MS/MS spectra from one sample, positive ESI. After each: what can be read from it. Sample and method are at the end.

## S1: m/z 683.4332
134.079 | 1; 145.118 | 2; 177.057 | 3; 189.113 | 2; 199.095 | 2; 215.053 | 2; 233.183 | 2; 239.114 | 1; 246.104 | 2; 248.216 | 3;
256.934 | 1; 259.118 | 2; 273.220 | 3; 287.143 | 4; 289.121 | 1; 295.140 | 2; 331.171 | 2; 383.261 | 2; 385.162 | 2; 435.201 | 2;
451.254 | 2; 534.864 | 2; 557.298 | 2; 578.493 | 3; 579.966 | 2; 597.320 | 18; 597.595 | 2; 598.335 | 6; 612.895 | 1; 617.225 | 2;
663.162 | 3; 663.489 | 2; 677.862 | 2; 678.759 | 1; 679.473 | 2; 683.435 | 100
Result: C35H64NaO11+; most likely C35H64O11 as [M+Na]+. No structure assigned. Another ion of the same compound would help confirm this. (p = 0.91). It comes off at 487 s.
Fragment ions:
- 189.113 C9H17O4+
- 259.118 C12H19O6+
- 295.140 C12H23O8+
- 331.171 C14H28NaO7+
- 383.261 C18H39O8+
- 451.254 C21H39O10+
- 597.320 C29H50NaO11+ (C6H14 lost)
- 683.435 C35H64NaO11+ precursor

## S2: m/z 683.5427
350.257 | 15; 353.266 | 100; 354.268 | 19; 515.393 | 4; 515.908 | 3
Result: The ion is C38H76NaO8+. (p = 0.99). It comes off at 563 s.

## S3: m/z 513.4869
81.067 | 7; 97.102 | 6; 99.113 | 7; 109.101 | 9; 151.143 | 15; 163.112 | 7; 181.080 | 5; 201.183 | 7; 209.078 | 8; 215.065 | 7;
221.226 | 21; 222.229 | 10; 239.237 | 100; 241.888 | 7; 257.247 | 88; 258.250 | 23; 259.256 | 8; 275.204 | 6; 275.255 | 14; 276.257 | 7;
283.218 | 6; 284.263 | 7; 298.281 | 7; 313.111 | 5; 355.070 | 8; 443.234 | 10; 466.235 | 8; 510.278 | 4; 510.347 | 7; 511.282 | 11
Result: The ion is C32H65O4+. (p = 0.93). It comes off at 608 s.
Fragment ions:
- 97.102 C7H13+
- 109.101 C8H13+
- 163.112 C11H15O+
- 201.183 C12H25O2+
- 221.226 C16H29+
- 239.237 C16H31O+
- 257.247 C16H33O2+
- 275.255 C16H35O3+

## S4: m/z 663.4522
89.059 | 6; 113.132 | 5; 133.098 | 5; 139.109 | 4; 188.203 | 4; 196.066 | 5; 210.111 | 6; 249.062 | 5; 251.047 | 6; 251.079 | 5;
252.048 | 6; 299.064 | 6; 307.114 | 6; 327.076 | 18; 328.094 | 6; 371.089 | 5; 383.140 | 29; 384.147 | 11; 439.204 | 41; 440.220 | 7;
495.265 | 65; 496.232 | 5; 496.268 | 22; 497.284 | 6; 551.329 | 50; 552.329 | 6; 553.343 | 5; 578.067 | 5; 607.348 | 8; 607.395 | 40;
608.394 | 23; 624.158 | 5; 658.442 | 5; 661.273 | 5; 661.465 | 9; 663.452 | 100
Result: C42H63O4P, [M+H]+: Tris(2,4-di-tert-butylphenyl)phosphate or an isomer (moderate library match). CC(C)(C)c1ccc(OP(=O)(Oc2ccc(C(C)(C)C)cc2C(C)(C)C)Oc2ccc(C(C)(C)C)cc2C(C)(C)C)c(C(C)(C)C)c1. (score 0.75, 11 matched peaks). It comes off at 660 s.
Fragment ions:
- 327.076 C18H16O4P+
- 383.140 C22H24O4P+
- 439.204 C26H32O4P+
- 495.265 C30H40O4P+
- 551.329 C34H48O4P+
- 663.452 C42H64O4P+ precursor

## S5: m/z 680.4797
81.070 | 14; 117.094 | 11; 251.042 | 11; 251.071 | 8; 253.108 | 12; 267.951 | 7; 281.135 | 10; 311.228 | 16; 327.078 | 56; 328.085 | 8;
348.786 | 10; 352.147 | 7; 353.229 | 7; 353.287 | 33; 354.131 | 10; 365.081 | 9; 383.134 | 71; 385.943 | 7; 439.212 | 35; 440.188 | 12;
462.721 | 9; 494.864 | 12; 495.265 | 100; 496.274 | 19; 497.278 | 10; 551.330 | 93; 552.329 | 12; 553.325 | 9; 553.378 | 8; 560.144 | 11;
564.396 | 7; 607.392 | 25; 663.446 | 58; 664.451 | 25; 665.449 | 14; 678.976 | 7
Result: The ion is C42H67NO4P+. Another ion of the same compound would help confirm this. (p = 0.90). It comes off at 666 s.
Fragment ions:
- 81.070 C6H9+
- 495.265 C30H40O4P+
- 497.278 C30H42O4P+
- 551.330 C34H48O4P+
- 553.378 C35H54O3P+
- 607.392 C38H56O4P+ (C4H11N lost)

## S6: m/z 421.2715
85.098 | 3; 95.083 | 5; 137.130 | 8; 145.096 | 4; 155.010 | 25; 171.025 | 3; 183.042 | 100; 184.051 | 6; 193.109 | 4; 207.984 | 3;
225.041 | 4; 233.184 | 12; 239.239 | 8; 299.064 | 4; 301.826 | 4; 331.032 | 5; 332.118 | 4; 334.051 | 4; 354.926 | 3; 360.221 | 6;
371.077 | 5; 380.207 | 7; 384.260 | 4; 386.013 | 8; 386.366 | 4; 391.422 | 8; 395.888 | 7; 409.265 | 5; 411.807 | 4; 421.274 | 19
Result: The ion is C21H42O6P+. Another ion of the same compound would help confirm this. (p = 0.92). It comes off at 514 s.
Fragment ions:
- 155.010 C3H8O5P+
- 421.274 C21H42O6P+ precursor

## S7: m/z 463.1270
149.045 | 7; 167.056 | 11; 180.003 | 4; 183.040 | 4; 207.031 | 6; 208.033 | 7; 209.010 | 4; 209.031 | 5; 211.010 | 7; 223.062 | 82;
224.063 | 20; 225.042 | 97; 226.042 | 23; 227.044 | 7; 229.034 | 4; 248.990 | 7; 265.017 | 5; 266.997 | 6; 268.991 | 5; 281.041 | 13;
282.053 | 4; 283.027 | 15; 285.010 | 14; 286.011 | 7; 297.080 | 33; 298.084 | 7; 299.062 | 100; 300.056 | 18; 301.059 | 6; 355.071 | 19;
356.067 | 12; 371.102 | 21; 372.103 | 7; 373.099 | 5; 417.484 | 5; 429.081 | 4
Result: The ion is C23H22F3N2O3S+. (p = 0.92). It comes off at 553 s.
Fragment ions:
- 209.031 C10H4F3N2+

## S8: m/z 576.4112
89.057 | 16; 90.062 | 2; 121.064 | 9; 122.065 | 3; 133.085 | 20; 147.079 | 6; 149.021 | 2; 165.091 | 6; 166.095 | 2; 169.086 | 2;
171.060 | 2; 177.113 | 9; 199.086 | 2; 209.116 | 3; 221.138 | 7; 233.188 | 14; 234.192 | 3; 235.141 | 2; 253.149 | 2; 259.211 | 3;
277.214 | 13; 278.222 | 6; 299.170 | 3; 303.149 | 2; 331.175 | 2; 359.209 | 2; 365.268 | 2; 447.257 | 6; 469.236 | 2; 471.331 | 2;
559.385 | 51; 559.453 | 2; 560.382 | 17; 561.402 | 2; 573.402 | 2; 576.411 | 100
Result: The ion is C30H58NO9+. (p = 1.00). It comes off at 454 s.
Fragment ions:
- 121.064 C8H9O+
- 133.085 C6H13O3+
- 147.079 C10H11O+
- 165.091 C10H13O2+
- 169.086 C9H13O3+
- 177.113 C8H17O4+
- 209.116 C12H17O3+
- 221.138 C10H21O5+
- 233.188 C16H25O+
- 277.214 C18H29O2+
- 299.170 C12H27O8+
- 447.257 C22H39O9+
- 471.331 C26H47O7+
- 559.385 C30H55O9+ (NH3 lost)
- 560.382 C29H54NO9+ (CH4 lost)
- 576.411 C30H58NO9+ precursor

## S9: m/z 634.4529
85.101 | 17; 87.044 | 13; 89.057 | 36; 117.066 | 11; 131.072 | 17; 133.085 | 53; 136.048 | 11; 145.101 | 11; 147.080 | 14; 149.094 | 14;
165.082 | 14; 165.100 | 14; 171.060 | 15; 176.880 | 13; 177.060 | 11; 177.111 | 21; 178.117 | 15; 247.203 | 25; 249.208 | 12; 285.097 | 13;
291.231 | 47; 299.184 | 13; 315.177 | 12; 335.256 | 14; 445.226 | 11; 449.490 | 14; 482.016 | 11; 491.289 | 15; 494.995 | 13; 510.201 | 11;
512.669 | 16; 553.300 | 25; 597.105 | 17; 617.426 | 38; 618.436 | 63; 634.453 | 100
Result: The ion is C33H64NO10+. (p = 0.97). It comes off at 490 s.
Fragment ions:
- 85.101 C6H13+
- 87.044 C4H7O2+
- 133.085 C6H13O3+
- 145.101 C11H13+
- 147.080 C10H11O+
- 149.094 C10H13O+
- 177.111 C8H17O4+
- 247.203 C17H27O+
- 285.097 C13H17O7+
- 291.231 C19H31O2+
- 299.184 C16H27O5+
- 335.256 C21H35O3+
- 617.426 C33H61O10+ (NH3 lost)
- 634.453 C33H64NO10+ precursor

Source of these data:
Organism: Citrus sinensis
MS platform: maXis 4G
Sample: material: leaf; strain: Valencia orange; extract: ethanol
Project: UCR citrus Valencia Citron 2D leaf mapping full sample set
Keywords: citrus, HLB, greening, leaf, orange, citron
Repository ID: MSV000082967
